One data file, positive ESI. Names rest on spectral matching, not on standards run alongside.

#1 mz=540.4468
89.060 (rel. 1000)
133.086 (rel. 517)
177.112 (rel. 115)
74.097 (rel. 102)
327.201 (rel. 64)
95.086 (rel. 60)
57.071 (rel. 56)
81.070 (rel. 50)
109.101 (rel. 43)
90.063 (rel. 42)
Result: C28H62NO8+; most likely C28H58O8 as [M+NH4]+. No structure assigned. Likely class: Organooxygen compounds. Confidence 0.90. tR 10.1 min.
Possible structures for C28H58O8 [M+NH4]+ (probability): 0.38 CCCCCCCCCCCCCCOCCOCCOCCOCCOCCOCCOCCO; 0.08 CCCCCCCCCCCCC(C)OCCOCCOCCOCCOCCOCCOCCO (in silico); 0.54 other
Assigned peaks: 327.201 = C14H31O8+; 109.101 = C8H13+; 95.086 = C7H11+; 81.070 = C6H9+; 57.071 = C4H9+

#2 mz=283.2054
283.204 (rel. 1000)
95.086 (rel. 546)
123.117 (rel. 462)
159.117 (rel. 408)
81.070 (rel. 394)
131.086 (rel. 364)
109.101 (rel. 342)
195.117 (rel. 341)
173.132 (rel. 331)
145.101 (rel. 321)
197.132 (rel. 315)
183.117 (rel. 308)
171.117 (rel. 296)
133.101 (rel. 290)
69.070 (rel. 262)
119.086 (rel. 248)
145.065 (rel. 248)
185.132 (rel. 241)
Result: Composition C20H27O+; not identified further. Likely class: Prenol lipids. Confidence 0.99. tR 10.1 min.
Assigned peaks: 283.204 = C20H27O+ (precursor); 197.132 = C15H17+; 195.117 = C15H15+; 185.132 = C14H17+; 183.117 = C14H15+; 145.065 = C10H9O+; 119.086 = C9H11+; 109.101 = C8H13+; 95.086 = C7H11+; 81.070 = C6H9+; 69.070 = C5H9+

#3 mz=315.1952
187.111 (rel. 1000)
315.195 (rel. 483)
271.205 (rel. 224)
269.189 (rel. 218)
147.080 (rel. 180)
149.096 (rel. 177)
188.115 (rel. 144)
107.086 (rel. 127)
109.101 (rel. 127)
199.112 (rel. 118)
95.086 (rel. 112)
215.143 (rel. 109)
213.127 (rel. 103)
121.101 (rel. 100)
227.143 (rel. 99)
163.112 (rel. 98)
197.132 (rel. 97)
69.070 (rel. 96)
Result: Composition C20H27O3+; not identified further. Likely class: Prenol lipids. Confidence 1.00. tR 10.1 min.
Assigned peaks: 315.195 = C20H27O3+ (precursor); 227.143 = C16H19O+; 215.143 = C15H19O+; 213.127 = C15H17O+; 199.112 = C14H15O+; 197.132 = C15H17+; 187.111 = C13H15O+; 163.112 = C11H15O+; 149.096 = C10H13O+; 109.101 = C8H13+; 107.086 = C8H11+; 95.086 = C7H11+; 69.070 = C5H9+

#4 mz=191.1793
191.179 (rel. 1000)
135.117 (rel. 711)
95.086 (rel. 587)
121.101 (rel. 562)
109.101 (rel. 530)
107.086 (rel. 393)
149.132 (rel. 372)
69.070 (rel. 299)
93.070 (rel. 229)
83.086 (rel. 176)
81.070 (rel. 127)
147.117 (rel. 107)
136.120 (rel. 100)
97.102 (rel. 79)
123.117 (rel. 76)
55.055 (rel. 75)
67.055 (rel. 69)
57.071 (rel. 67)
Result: Composition C14H23+; not identified further. Confidence 1.00. tR 10.1 min.
Assigned peaks: 191.179 = C14H23+ (precursor); 149.132 = C11H17+; 109.101 = C8H13+; 107.086 = C8H11+; 97.102 = C7H13+; 95.086 = C7H11+; 93.070 = C7H9+; 83.086 = C6H11+; 81.070 = C6H9+; 69.070 = C5H9+; 67.055 = C5H7+; 57.071 = C4H9+; 55.055 = C4H7+

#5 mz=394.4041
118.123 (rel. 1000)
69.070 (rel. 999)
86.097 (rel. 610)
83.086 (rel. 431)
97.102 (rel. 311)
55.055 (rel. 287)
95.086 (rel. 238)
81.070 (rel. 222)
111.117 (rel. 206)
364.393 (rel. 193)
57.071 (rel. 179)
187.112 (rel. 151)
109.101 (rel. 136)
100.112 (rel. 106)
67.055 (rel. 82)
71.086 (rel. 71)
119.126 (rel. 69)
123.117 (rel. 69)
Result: Composition C26H52NO+; not identified further. Confidence 0.94. tR 10.1 min.
Assigned peaks: 364.393 = C25H50N+; 118.123 = C6H16NO+; 111.117 = C8H15+; 109.101 = C8H13+; 100.112 = C6H14N+; 97.102 = C7H13+; 95.086 = C7H11+; 86.097 = C5H12N+; 83.086 = C6H11+; 81.070 = C6H9+; 71.086 = C5H11+; 69.070 = C5H9+; 67.055 = C5H7+; 57.071 = C4H9+; 55.055 = C4H7+

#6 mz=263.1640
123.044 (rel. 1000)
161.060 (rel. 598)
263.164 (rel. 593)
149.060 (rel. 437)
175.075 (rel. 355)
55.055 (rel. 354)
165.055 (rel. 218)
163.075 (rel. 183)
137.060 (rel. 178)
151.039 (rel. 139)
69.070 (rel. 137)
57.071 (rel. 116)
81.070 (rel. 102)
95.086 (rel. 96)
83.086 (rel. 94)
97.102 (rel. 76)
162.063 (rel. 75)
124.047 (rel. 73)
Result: Composition C16H23O3+; not identified further. Confidence 1.00. tR 10.1 min.
Assigned peaks: 263.164 = C16H23O3+ (precursor); 175.075 = C11H11O2+; 165.055 = C9H9O3+; 163.075 = C10H11O2+; 161.060 = C10H9O2+; 151.039 = C8H7O3+; 149.060 = C9H9O2+; 137.060 = C8H9O2+; 123.044 = C7H7O2+; 97.102 = C7H13+; 95.086 = C7H11+; 83.086 = C6H11+; 81.070 = C6H9+; 69.070 = C5H9+; 57.071 = C4H9+; 55.055 = C4H7+

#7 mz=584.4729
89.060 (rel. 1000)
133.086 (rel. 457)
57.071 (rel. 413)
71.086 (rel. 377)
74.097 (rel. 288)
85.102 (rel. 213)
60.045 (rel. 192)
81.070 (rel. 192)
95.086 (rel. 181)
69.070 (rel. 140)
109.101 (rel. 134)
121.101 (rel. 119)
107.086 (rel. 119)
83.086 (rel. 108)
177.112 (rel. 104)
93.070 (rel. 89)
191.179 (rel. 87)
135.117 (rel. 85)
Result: Composition C30H66NO9+; not identified further. Likely class: Organooxygen compounds. Confidence 0.99. tR 10.2 min.
Assigned peaks: 191.179 = C14H23+; 177.112 = C8H17O4+; 109.101 = C8H13+; 107.086 = C8H11+; 95.086 = C7H11+; 93.070 = C7H9+; 89.060 = C4H9O2+; 85.102 = C6H13+; 83.086 = C6H11+; 81.070 = C6H9+; 71.086 = C5H11+; 69.070 = C5H9+; 57.071 = C4H9+

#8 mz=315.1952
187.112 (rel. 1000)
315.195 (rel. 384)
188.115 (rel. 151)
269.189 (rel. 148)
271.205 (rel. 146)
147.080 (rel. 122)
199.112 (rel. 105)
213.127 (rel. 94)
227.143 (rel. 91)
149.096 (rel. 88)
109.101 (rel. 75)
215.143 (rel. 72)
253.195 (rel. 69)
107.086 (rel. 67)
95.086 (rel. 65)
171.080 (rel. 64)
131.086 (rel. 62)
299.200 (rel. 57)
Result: Tentative: 1,4a-dimethyl-9-oxo-7-propan-2-yl-3,4,10,10a-tetrahydro-2H-phenanthrene-1-carboxylic acid (C20H26O3, [M+H]+), CC(C)c1ccc2c(c1)C(=O)CC1C(C)(C(=O)O)CCCC21C, or a close isomer. Compound class: Prenol lipids. tR 10.2 min.
Assigned peaks: 315.195 = C20H27O3+ (precursor); 227.143 = C16H19O+; 213.127 = C15H17O+; 199.112 = C14H15O+; 187.112 = C13H15O+; 171.080 = C12H11O+; 149.096 = C10H13O+; 109.101 = C8H13+; 107.086 = C8H11+

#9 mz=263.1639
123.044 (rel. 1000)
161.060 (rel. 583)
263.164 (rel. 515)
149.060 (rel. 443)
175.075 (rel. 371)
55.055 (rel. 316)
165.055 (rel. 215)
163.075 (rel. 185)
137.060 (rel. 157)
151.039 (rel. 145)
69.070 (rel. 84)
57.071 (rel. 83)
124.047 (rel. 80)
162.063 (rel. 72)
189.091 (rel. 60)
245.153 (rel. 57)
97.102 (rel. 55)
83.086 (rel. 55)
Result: Composition C16H23O3+; not identified further. Confidence 1.00. tR 10.2 min.
Assigned peaks: 263.164 = C16H23O3+ (precursor); 245.153 = C16H21O2+; 189.091 = C12H13O2+; 175.075 = C11H11O2+; 165.055 = C9H9O3+; 163.075 = C10H11O2+; 161.060 = C10H9O2+; 151.039 = C8H7O3+; 149.060 = C9H9O2+; 137.060 = C8H9O2+; 123.044 = C7H7O2+; 97.102 = C7H13+; 83.086 = C6H11+; 69.070 = C5H9+; 57.071 = C4H9+; 55.055 = C4H7+

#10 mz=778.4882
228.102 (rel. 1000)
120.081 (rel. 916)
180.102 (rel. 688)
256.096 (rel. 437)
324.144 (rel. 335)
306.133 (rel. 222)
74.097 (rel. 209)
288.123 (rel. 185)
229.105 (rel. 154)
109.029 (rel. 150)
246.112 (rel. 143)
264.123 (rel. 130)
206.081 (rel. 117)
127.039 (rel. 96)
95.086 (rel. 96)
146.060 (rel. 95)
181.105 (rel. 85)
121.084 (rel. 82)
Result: Composition C46H68NO9+; not identified further. Likely class: Prenol lipids. Confidence 0.97. tR 10.4 min.
Assigned peaks: 324.144 = C16H22NO6+; 306.133 = C16H20NO5+; 288.123 = C16H18NO4+; 264.123 = C14H18NO4+; 256.096 = C15H14NO3+; 246.112 = C14H16NO3+; 228.102 = C14H14NO2+; 206.081 = C11H12NO3+; 180.102 = C10H14NO2+; 146.060 = C9H8NO+; 127.039 = C6H7O3+; 120.081 = C8H10N+; 109.029 = C6H5O2+; 95.086 = C7H11+; 74.097 = C4H12N+

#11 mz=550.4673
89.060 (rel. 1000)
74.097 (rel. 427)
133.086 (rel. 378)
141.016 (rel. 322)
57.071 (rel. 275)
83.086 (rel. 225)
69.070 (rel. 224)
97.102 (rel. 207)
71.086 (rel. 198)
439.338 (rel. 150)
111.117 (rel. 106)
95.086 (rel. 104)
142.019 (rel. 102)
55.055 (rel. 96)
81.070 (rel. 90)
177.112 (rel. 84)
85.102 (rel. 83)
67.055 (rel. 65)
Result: Composition C30H64NO7+; not identified further. Likely class: Organooxygen compounds. Confidence 0.95. tR 10.7 min.
Assigned peaks: 111.117 = C8H15+; 97.102 = C7H13+; 95.086 = C7H11+; 85.102 = C6H13+; 83.086 = C6H11+; 81.070 = C6H9+; 71.086 = C5H11+; 69.070 = C5H9+; 67.055 = C5H7+; 57.071 = C4H9+; 55.055 = C4H7+

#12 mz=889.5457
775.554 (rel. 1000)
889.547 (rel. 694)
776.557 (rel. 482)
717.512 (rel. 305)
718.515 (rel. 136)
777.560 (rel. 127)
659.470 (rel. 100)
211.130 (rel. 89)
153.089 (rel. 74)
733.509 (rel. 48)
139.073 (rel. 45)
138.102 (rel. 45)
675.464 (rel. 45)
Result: No confident match or formula. tR 10.7 min.

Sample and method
Source given for the study: environmental samples
Mass spectrometer: Q Exactive HF
Preparation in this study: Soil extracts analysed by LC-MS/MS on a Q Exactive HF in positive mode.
Setting: forest
Material: forest soil
Method: positive mode LC-MS/MS, Q Exactive HF
Project: Tuebingen Forest Soil Meta-Metabolome
